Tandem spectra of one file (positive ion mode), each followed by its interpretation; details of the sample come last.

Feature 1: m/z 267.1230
119.0857 / 45 <C9H11+>
133.0649 / 243 <C9H9O+>
135.0805 / 210 <C9H11O+>
147.0806 / 356 <C10H11O+>
161.0599 / 93 <C10H9O2+>
165.0912 / 92 <C10H13O2+>
175.0755 / 215 <C11H11O2+>
193.0861 / 999 <C11H13O3+>
207.1018 / 881 <C12H15O3+>
235.0968 / 159 <C13H15O4+>
Assignment: The ion is C14H19O5+. Estimated probability 1.00. tR 499 s.

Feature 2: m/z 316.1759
133.0649 / 80 <C9H9O+>
135.0806 / 55 <C9H11O+>
147.0806 / 150 <C10H11O+>
161.0600 / 60 <C10H9O2+>
175.0756 / 121
193.0862 / 966
207.1018 / 999 <C12H15O3+>
235.0968 / 441 <C13H15O4+>
267.1230 / 680 <C14H19O5+>
Assignment: Likely formula C15H22O6 ([M+NH4]+, ion C15H26NO6+). Estimated probability 0.99. tR 501 s.

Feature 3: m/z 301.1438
93.0700 / 74 <C7H9+>
105.0701 / 65 <C8H9+>
107.0857 / 69 <C8H11+>
119.0857 / 69 <C9H11+>
131.0856 / 84 <C10H11+>
145.1014 / 86 <C11H13+>
163.1118 / 62 <C11H15O+>
165.0700 / 68 <C13H9+>
166.0781 / 94
169.1019 / 66 <C13H13+>
173.0966 / 74 <C12H13O+>
181.1015 / 170 <C14H13+>
191.1068 / 94 <C12H15O2+>
194.0727 / 66
209.0972 / 298 <C15H13O+>
209.1171 / 62 <C12H17O3+>
237.0915 / 999 <C16H13O2+>
239.1071 / 89 <C16H15O2+>
241.1233 / 106 <C16H17O2+>
283.1332 / 73 <C18H19O3+>
283.1693 / 118
301.1440 / 290 <C18H21O4+ precursor>
Assignment: The ion is C18H21O4+. Estimated probability 1.00. tR 503 s.

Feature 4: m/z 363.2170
115.0755 / 628 <C6H11O2+>
143.0705 / 999 <C7H11O3+>
149.0964 / 54 <C10H13O+>
203.1434 / 86 <C14H19O+>
247.1333 / 51 <C15H19O3+>
271.1697 / 47 <C18H23O2+>
275.1282 / 121 <C16H19O4+>
313.1805 / 89 <C20H25O3+>
331.1903 / 154 <C20H27O4+>
345.2072 / 46 <C21H29O4+>
363.2175 / 476 <C21H31O5+ precursor>
Assignment: The ion is C21H31O5+. Estimated probability 1.00. tR 505 s.

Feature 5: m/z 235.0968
91.0543 / 70 <C7H7+>
109.0650 / 45 <C7H9O+>
119.0857 / 128 <C9H11+>
147.0806 / 380 <C10H11O+>
165.0912 / 161 <C10H13O2+>
175.0755 / 999 <C11H11O2+>
191.1068 / 68 <C12H15O2+>
207.1018 / 272 <C12H15O3+>
235.0965 / 52 <C13H15O4+ precursor>
Assignment: The ion is C13H15O4+. Estimated probability 1.00. tR 505 s.

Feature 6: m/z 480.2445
87.0442 / 518 <C4H7O2+>
99.0442 / 131 <C5H7O2+>
101.0598 / 237 <C5H9O2+>
105.0700 / 111 <C8H9+>
107.0857 / 107 <C8H11+>
119.0705 / 271 <C5H11O3+>
119.0855 / 129 <C9H11+>
131.0855 / 131 <C10H11+>
133.1015 / 118 <C10H13+>
155.0705 / 999 <C8H11O3+>
173.0811 / 257 <C8H13O4+>
173.0965 / 100 <C12H13O+>
205.1071 / 201 <C9H17O5+>
259.1172 / 300 <C12H19O6+>
291.1440 / 210 <C13H23O7+>
325.1438 / 101
353.1737 / 98
385.2063 / 99 <C16H33O10+>
413.2044 / 119 <C20H31NO8+•>
431.1588 / 111
431.2101 / 101
445.2297 / 125
Assignment: Likely formula C21H34O11 ([M+NH4]+, ion C21H38NO11+). Estimated probability 0.93. tR 505 s.

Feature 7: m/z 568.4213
93.0700 / 22 <C7H9+>
95.0857 / 76 <C7H11+>
99.0442 / 23 <C5H7O2+>
107.0857 / 26 <C8H11+>
110.0966 / 33 <C7H12N+>
116.0708 / 33 <C5H10NO2+>
119.0857 / 25 <C9H11+>
121.1014 / 26 <C9H13+>
133.1013 / 26 <C10H13+>
138.0916 / 36 <C8H12NO+>
147.1171 / 27 <C11H15+>
170.1179 / 126 <C9H16NO2+>
238.1806 / 46 <C14H24NO2+>
280.2277 / 21 <C17H30NO2+>
298.2383 / 21 <C17H32NO3+>
308.2226 / 49 <C18H30NO3+>
326.2330 / 73 <C18H32NO4+>
444.3481 / 34
462.3582 / 35 <C28H48NO4+>
532.4001 / 81 <C32H54NO5+>
550.4111 / 235 <C32H56NO6+>
568.4218 / 999 <C32H58NO7+ precursor>
Assignment: The ion is C32H58NO7+. Estimated probability 0.99. tR 507 s.

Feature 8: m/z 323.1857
83.0494 / 953 <C5H7O+>
85.0650 / 368 <C5H9O+>
93.0700 / 325 <C7H9+>
95.0492 / 309 <C6H7O+>
105.0700 / 297 <C8H9+>
107.0857 / 308 <C8H11+>
113.0598 / 999 <C6H9O2+>
133.1013 / 421 <C10H13+>
145.1014 / 291 <C11H13+>
149.0963 / 336 <C10H13O+>
151.1120 / 520 <C10H15O+>
161.0964 / 296 <C11H13O+>
175.1120 / 299 <C12H15O+>
185.0963 / 290
203.1068 / 383 <C13H15O2+>
231.1018 / 420
245.1175 / 352 <C15H17O3+>
245.1539 / 427 <C16H21O2+>
263.1282 / 294 <C15H19O4+>
291.1591 / 294 <C17H23O4+>
305.1748 / 335 <C18H25O4+>
323.1855 / 332 <C18H27O5+ precursor>
Assignment: The ion is C18H27O5+. Estimated probability 1.00. tR 510 s.

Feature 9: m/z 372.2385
83.0494 / 557 <C5H7O+>
85.0650 / 201 <C5H9O+>
93.0700 / 101 <C7H9+>
95.0493 / 185 <C6H7O+>
105.0700 / 102 <C8H9+>
113.0598 / 999 <C6H9O2+>
133.1013 / 230 <C10H13+>
147.1170 / 142 <C11H15+>
149.0963 / 156 <C10H13O+>
151.1120 / 269 <C10H15O+>
175.1121 / 100 <C12H15O+>
193.1226 / 186 <C12H17O2+>
245.1175 / 110
245.1542 / 117 <C16H21O2+>
263.1284 / 109
277.1442 / 109 <C16H21O4+>
287.1647 / 141 <C18H23O3+>
295.1547 / 97 <C16H23O5+>
305.1386 / 104
305.1753 / 149 <C18H25O4+>
323.1494 / 165
323.1862 / 337 <C18H27O5+>
Assignment: Likely formula C19H30O6 ([M+NH4]+, ion C19H34NO6+). Estimated probability 0.99. tR 511 s.

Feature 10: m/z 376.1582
131.0857 / 172 <C10H11+>
137.0057 / 190 <C7H5OS+>
145.1014 / 118 <C11H13+>
149.0963 / 255 <C10H13O+>
152.0167 / 999 <C7H6NOS+>
154.0323 / 76 <C7H8NOS+>
163.1120 / 90 <C11H15O+>
191.1068 / 132 <C12H15O2+>
203.0529 / 62 <C12H11OS+>
205.1226 / 150 <C13H17O2+>
222.1493 / 52 <C13H20NO2+>
223.1330 / 237 <C13H19O3+>
240.1598 / 71 <C13H22NO3+>
285.0945 / 70 <C17H17O2S+>
359.1334 / 52
Assignment: Formula only (level 4): C20H25NO4S, [M+H]+. tR 512 s.

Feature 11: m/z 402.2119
99.0442 / 441 <C5H7O2+>
101.0599 / 391 <C5H9O2+>
131.0706 / 321 <C6H11O3+>
131.0856 / 322 <C10H11+>
133.1013 / 999 <C10H13+>
147.1170 / 687 <C11H15+>
149.0964 / 327 <C10H13O+>
151.1120 / 815 <C10H15O+>
157.0499 / 467 <C7H9O4+>
175.1119 / 466 <C12H15O+>
193.1225 / 636 <C12H17O2+>
207.1380 / 333 <C13H19O2+>
225.1483 / 629 <C13H21O3+>
247.1333 / 336
275.1283 / 491 <C16H19O4+>
293.1386 / 493 <C16H21O5+>
307.1546 / 399 <C17H23O5+>
321.1336 / 354 <C17H21O6+>
335.1491 / 566 <C18H23O6+>
353.1598 / 638 <C18H25O7+>
367.1761 / 492 <C19H27O7+>
385.1846 / 719
Assignment: Likely formula C19H28O8 ([M+NH4]+, ion C19H32NO8+). Estimated probability 1.00. tR 515 s.

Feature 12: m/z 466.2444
79.0545 / 408 <C6H7+>
91.0543 / 303 <C7H7+>
93.0701 / 397 <C7H9+>
100.1122 / 565
105.0701 / 385 <C8H9+>
119.0858 / 321 <C9H11+>
131.0859 / 444 <C10H11+>
133.1013 / 387 <C10H13+>
144.1021 / 444
145.1015 / 438 <C11H13+>
147.1172 / 317 <C11H15+>
151.1121 / 339 <C10H15O+>
169.1013 / 303 <C13H13+>
187.1120 / 322 <C13H15O+>
224.0925 / 453 <C11H14NO4+>
236.1496 / 999 <C10H22NO5+>
242.1029 / 564 <C11H16NO5+>
371.1859 / 356 <C22H27O5+>
399.1804 / 380 <C23H27O6+>
417.1957 / 392
431.2075 / 509 <C24H31O7+>
466.2461 / 870 <C24H36NO8+ precursor>
Assignment: The ion is C24H36NO8+. Estimated probability 0.99. tR 516 s.

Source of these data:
Source given for the study: Ocean Environmental Samples
MS platform: Q Exactive
Method: Q Exactive
Setting: ocean, CCE P2107 cruise
Dataset: 220420 CCEP2107JA EnvMetabOrbi
Tags: Ocean
